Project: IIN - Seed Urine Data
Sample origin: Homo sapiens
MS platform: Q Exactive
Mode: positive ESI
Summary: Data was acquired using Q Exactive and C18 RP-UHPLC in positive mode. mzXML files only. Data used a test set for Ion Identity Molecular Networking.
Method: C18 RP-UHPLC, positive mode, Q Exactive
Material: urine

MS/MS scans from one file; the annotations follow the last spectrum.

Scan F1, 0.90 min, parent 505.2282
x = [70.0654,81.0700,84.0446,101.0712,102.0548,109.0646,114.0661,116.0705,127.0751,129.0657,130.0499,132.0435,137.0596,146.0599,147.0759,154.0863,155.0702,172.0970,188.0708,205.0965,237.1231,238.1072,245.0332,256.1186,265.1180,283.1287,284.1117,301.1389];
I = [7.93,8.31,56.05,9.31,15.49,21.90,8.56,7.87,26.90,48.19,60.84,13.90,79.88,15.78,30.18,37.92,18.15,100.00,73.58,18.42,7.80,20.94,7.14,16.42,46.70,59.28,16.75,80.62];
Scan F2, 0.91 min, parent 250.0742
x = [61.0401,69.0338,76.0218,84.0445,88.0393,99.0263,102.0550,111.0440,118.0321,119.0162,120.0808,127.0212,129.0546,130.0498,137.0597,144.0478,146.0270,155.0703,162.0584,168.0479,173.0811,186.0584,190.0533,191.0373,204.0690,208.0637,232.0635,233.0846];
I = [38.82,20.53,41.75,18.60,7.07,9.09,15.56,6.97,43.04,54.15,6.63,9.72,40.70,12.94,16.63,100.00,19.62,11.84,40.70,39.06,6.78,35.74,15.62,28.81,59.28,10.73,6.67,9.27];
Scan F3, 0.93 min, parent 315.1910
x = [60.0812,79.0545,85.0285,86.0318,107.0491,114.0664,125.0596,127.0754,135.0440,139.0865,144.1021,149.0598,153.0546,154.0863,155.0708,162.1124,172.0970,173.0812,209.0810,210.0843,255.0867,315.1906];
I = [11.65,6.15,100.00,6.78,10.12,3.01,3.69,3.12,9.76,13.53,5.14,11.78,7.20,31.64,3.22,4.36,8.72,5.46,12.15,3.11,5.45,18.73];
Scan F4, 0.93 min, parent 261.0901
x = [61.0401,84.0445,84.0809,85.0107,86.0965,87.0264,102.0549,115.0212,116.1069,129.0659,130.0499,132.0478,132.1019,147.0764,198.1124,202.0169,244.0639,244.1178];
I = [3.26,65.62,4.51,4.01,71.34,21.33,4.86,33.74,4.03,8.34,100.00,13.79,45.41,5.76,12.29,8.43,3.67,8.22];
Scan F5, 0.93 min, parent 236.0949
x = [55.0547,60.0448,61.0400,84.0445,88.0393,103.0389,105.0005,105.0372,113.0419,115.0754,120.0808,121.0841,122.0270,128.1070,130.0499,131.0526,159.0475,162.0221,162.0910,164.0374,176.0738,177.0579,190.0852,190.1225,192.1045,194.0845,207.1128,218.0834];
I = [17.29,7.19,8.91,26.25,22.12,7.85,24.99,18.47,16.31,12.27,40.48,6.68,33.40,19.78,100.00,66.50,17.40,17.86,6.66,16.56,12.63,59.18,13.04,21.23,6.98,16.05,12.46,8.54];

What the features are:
F1 (505.2282): Likely formula C24H32N4O8 ([M+H]+, ion C24H33N4O8+). Class: Carboxylic acids and derivatives.
Peak assignments: m/z 301.1389 C13H21N2O6+; m/z 284.1117 C11H16N4O5+•; m/z 283.1287 C13H19N2O5+; m/z 265.1180 C13H17N2O4+; m/z 256.1186 C12H18NO5+; m/z 238.1072 C12H16NO4+; m/z 237.1231 C12H17N2O3+; m/z 205.0965 C11H13N2O2+; m/z 188.0708 C11H10NO2+; m/z 172.0970 C8H14NO3+; m/z 155.0702 C8H11O3+; m/z 154.0863 C8H12NO2+; m/z 147.0759 C5H11N2O3+; m/z 146.0599 C9H8NO+; m/z 137.0596 C8H9O2+; m/z 132.0435 C8H6NO+; m/z 130.0499 C5H8NO3+; m/z 129.0657 C5H9N2O2+; m/z 127.0751 C7H11O2+; m/z 116.0705 C5H10NO2+; m/z 114.0661 C4H8N3O+; m/z 109.0646 C7H9O+; m/z 102.0548 C4H8NO2+; m/z 101.0712 C4H9N2O+; m/z 84.0446 C4H6NO+; m/z 81.0700 C6H9+; m/z 70.0654 C4H8N+
F2 (250.0742): Likely formula C9H15NO5S ([M+H]+, ion C9H16NO5S+). Class: Carboxylic acids and derivatives.
Ranked candidates for C9H15NO5S [M+H]+: CC(=O)NC(CSCC(C)C(=O)O)C(=O)O (0.16); 3-[(2R)-2-acetamido-2-carboxyethyl]sulfanylbutanoic acid, CC(=O)NC(CSC(C)CC(=O)O)C(=O)O (0.10); not listed (0.74)
Peak assignments: m/z 232.0635 C9H14NO4S+ (loss of H2O); m/z 208.0637 C7H14NO4S+ (loss of C2H2O); m/z 204.0690 C8H14NO3S+ (loss of CH2O2); m/z 191.0373 C7H11O4S+ (loss of C2H5NO); m/z 190.0533 C7H12NO3S+ (loss of C2H4O2); m/z 186.0584 C8H12NO2S+ (loss of CH2O2 + H2O); m/z 173.0811 C8H13O4+ (loss of CH3NOS); m/z 168.0479 C8H10NOS+ (loss of CH6O4); m/z 162.0584 C6H12NO2S+ (loss of C3H4O3); m/z 155.0703 C8H11O3+ (loss of CH5NO2S); m/z 146.0270 C5H8NO2S+; m/z 144.0478 C6H10NOS+; m/z 137.0597 C8H9O2+; m/z 130.0498 C5H8NO3+; m/z 129.0546 C6H9O3+; m/z 127.0212 C6H7OS+; m/z 120.0808 C8H10N+; m/z 119.0162 C4H7O2S+; m/z 118.0321 C4H8NOS+; m/z 111.0440 C6H7O2+; m/z 102.0550 C4H8NO2+; m/z 99.0263 C5H7S+; m/z 88.0393 C3H6NO2+; m/z 84.0445 C4H6NO+; m/z 76.0218 C2H6NS+; m/z 69.0338 C4H5O+
F3 (315.1910): Composition C15H27N2O5+; not identified further.
Peak assignments: m/z 315.1906 C15H27N2O5+ precursor; m/z 173.0812 C8H13O4+; m/z 172.0970 C8H14NO3+; m/z 162.1124 C7H16NO3+; m/z 154.0863 C8H12NO2+; m/z 153.0546 C8H9O3+; m/z 149.0598 C9H9O2+; m/z 144.1021 C7H14NO2+; m/z 139.0865 C7H11N2O+; m/z 135.0440 C8H7O2+; m/z 107.0491 C7H7O+; m/z 85.0285 C4H5O2+; m/z 79.0545 C6H7+; m/z 60.0812 C3H10N+
F4 (261.0901): Tentative composition C10H17N2O4S+. Class: Carboxylic acids and derivatives.
Peak assignments: m/z 202.0169 C7H8NO4S+ (loss of C3H9N); m/z 198.1124 C10H16NO3+ (loss of HNOS); m/z 147.0764 C5H11N2O3+; m/z 132.1019 C6H14NO2+; m/z 132.0478 C5H10NOS+; m/z 130.0499 C5H8NO3+; m/z 129.0659 C5H9N2O2+; m/z 116.1069 C6H14NO+; m/z 115.0212 C5H7OS+; m/z 102.0549 C4H8NO2+; m/z 87.0264 C4H7S+; m/z 86.0965 C5H12N+; m/z 85.0107 C4H5S+; m/z 84.0809 C5H10N+; m/z 84.0445 C4H6NO+
F5 (236.0949): Likely formula C9H17NO4S ([M+H]+, ion C9H18NO4S+). Class: Carboxylic acids and derivatives.
Ranked candidates for C9H17NO4S [M+H]+: 2-acetamido-3-(4-hydroxybutan-2-ylsulfanyl)propanoic acid, CC(=O)NC(CSC(C)CCO)C(=O)O (0.12); CC(=O)NC(CSCC(C)CO)C(=O)O (0.05); not listed (0.83)
Peak assignments: m/z 194.0845 C7H16NO3S+ (loss of C2H2O); m/z 192.1045 C8H18NO2S+ (loss of CO2); m/z 177.0579 C7H13O3S+ (loss of C2H5NO); m/z 176.0738 C7H14NO2S+ (loss of C2H4O2); m/z 164.0374 C5H10NO3S+ (loss of C4H8O); m/z 162.0221 C5H8NO3S+ (loss of C4H10O); m/z 159.0475 C7H11O2S+ (loss of C2H7NO2); m/z 131.0526 C6H11OS+; m/z 130.0499 C5H8NO3+; m/z 128.1070 C7H14NO+; m/z 122.0270 C3H8NO2S+; m/z 120.0808 C8H10N+; m/z 115.0754 C6H11O2+; m/z 113.0419 C6H9S+; m/z 105.0372 C4H9OS+; m/z 105.0005 C3H5O2S+; m/z 103.0389 C4H7O3+; m/z 88.0393 C3H6NO2+; m/z 84.0445 C4H6NO+; m/z 60.0448 C2H6NO+; m/z 55.0547 C4H7+
